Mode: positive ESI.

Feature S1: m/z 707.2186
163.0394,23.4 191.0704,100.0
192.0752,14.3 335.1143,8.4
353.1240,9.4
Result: Ion formula C33H39O17+; adduct and structure open. tR 4.2 min.
Peaks: 191.0704 = C11H11O3+; 335.1143 = C17H19O7+; 353.1240 = C17H21O8+

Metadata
Source given for the study: food metagenome
Mass spectrometer: maXis
Study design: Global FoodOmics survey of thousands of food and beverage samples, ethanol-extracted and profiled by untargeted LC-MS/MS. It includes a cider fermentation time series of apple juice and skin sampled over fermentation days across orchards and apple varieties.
This injection: method: C18 reverse phase, positive ESI, maXis Impact HD; material: beverage; extract: ethanol-water
Study: GFOP - Food - Plate1-26;28
